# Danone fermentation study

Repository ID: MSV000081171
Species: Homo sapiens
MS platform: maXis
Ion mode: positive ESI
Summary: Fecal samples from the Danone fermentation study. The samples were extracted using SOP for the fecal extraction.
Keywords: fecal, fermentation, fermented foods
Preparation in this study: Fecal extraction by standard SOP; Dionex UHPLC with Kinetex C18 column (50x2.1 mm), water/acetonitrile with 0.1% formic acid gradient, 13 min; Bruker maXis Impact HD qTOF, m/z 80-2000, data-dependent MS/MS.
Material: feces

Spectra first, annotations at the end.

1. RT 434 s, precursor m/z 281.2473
mz: 83.0853, int: 36 = C6H11+ / mz: 95.0854, int: 29 = C7H11+ / mz: 97.1009, int: 67 = C7H13+ /
mz: 109.1010, int: 15 = C8H13+ / mz: 111.1170, int: 29 = C8H15+ / mz: 123.1158, int: 33 = C9H15+ /
mz: 125.1330, int: 23 = C9H17+ / mz: 133.0997, int: 21 / mz: 135.1185, int: 23 /
mz: 147.1163, int: 33 = C11H15+ / mz: 149.1326, int: 16 = C11H17+ / mz: 151.1122, int: 16 = C10H15O+ /
mz: 161.1315, int: 25 / mz: 175.1474, int: 18 / mz: 179.1411, int: 18 /
mz: 183.1385, int: 18 = C11H19O2+ / mz: 207.1736, int: 19 = C14H23O+ / mz: 245.2246, int: 68 /
mz: 246.2313, int: 20 / mz: 263.2357, int: 100 = C18H31O+ / mz: 264.2410, int: 25 /
mz: 281.2465, int: 20 = precursor
2. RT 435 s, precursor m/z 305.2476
mz: 81.0694, int: 7 = C6H9+ / mz: 89.0219, int: 3 / mz: 95.0858, int: 8 = C7H11+ /
mz: 109.1006, int: 6 = C8H13+ / mz: 121.1017, int: 11 = C9H13+ / mz: 123.1162, int: 7 = C9H15+ /
mz: 135.1177, int: 11 / mz: 137.1311, int: 3 / mz: 149.1333, int: 9 = C11H17+ /
mz: 163.1472, int: 8 = C12H19+ / mz: 177.1622, int: 5 / mz: 181.1224, int: 3 = C11H17O2+ /
mz: 195.1374, int: 6 = C12H19O2+ / mz: 209.1527, int: 12 = C13H21O2+ / mz: 221.1532, int: 5 = C14H21O2+ /
mz: 223.1707, int: 5 / mz: 235.1696, int: 6 = C15H23O2+ / mz: 249.1844, int: 4 = C16H25O2+ /
mz: 269.2255, int: 7 = C20H29+ / mz: 287.2364, int: 15 = C20H31O+ / mz: 288.2387, int: 3 /
mz: 305.2473, int: 100 = precursor
3. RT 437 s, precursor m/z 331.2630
mz: 93.0701, int: 4 = C7H9+ / mz: 95.0862, int: 8 = C7H11+ / mz: 109.1010, int: 5 = C8H13+ /
mz: 119.0835, int: 4 / mz: 121.1024, int: 7 / mz: 123.1155, int: 11 /
mz: 133.0992, int: 6 / mz: 135.1187, int: 9 / mz: 147.1145, int: 9 /
mz: 149.0589, int: 65 = C9H9O2+ / mz: 149.1304, int: 6 / mz: 159.1147, int: 5 /
mz: 161.1311, int: 14 / mz: 189.1628, int: 5 = C14H21+ / mz: 203.1770, int: 9 /
mz: 207.1363, int: 4 / mz: 221.1544, int: 5 = C14H21O2+ / mz: 235.1721, int: 4 /
mz: 249.1886, int: 4 / mz: 261.1817, int: 5 / mz: 329.1597, int: 5 /
mz: 331.2621, int: 100 = precursor
4. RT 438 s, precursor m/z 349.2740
mz: 82.0714, int: 3 / mz: 83.0854, int: 6 = C6H11+ / mz: 86.0719, int: 4 /
mz: 93.0713, int: 4 / mz: 105.0705, int: 4 = C8H9+ / mz: 109.1067, int: 5 /
mz: 121.0622, int: 4 / mz: 123.0809, int: 11 = C8H11O+ / mz: 133.0860, int: 5 /
mz: 139.0068, int: 4 / mz: 151.1124, int: 8 = C10H15O+ / mz: 163.1471, int: 4 = C12H19+ /
mz: 179.1460, int: 13 / mz: 214.9186, int: 4 / mz: 234.1949, int: 5 /
mz: 265.2167, int: 4 = C17H29O2+ / mz: 271.0929, int: 4 / mz: 293.2108, int: 34 = C18H29O3+ /
mz: 303.2909, int: 4 / mz: 331.2813, int: 3 / mz: 347.2583, int: 10 /
mz: 349.2727, int: 100 = precursor
5. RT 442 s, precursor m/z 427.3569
mz: 83.0856, int: 22 = C6H11+ / mz: 100.0887, int: 9 / mz: 105.0672, int: 8 /
mz: 107.0847, int: 17 = C8H11+ / mz: 165.0914, int: 87 = C10H13O2+ / mz: 171.1222, int: 8 /
mz: 175.1487, int: 9 = C13H19+ / mz: 177.0951, int: 15 / mz: 177.1615, int: 8 /
mz: 178.0931, int: 9 / mz: 187.1113, int: 15 = C13H15O+ / mz: 191.1073, int: 13 = C12H15O2+ /
mz: 205.1302, int: 11 / mz: 219.1333, int: 16 / mz: 267.1772, int: 9 /
mz: 371.3014, int: 11 / mz: 407.3726, int: 12 / mz: 409.3494, int: 16 /
mz: 411.3601, int: 17 / mz: 425.2885, int: 18 / mz: 425.3605, int: 14 /
mz: 427.3559, int: 100 = precursor

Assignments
1 (281.2473): Ion formula C18H33O2+; adduct and structure open.
2 (305.2476): Ion formula C20H33O2+; adduct and structure open.
3 (331.2630): Ion formula C22H35O2+; adduct and structure open.
4 (349.2740): Ion formula C22H37O3+; adduct and structure open.
Possible structures for C22H36O3 [M+H]+ (probability): tert-butyl 2-(dicyclohexylmethylidene)-3-oxopentanoate, CCC(=O)C(C(=O)OC(C)(C)C)=C(C1CCCCC1)C1CCCCC1 (0.05); CCCC=Cc1oc(CCCCCCCCCCC(=O)O)c(C)c1C (0.04); 12,15-Epoxy-13,14-dimethyleicosa-10,12,14-trienoic acid, CCCCCc1oc(C=CCCCCCCCCC(=O)O)c(C)c1C (0.04); not listed (0.87)
5 (427.3569): Ion formula C29H47O2+; adduct and structure open.
Possible structures for C29H46O2 [M+H]+ (probability): CC(C)=CCCC(C)=CCCC(C)CCCC1(C)CCc2c(C)c(O)c(C)c(C)c2O1 (0.19); Cc1c(C)c2c(c(C)c1O)CCC(C)(CCCC(C)CC=CC(C)C=CCC(C)C)O2 (0.04); not listed (0.77)
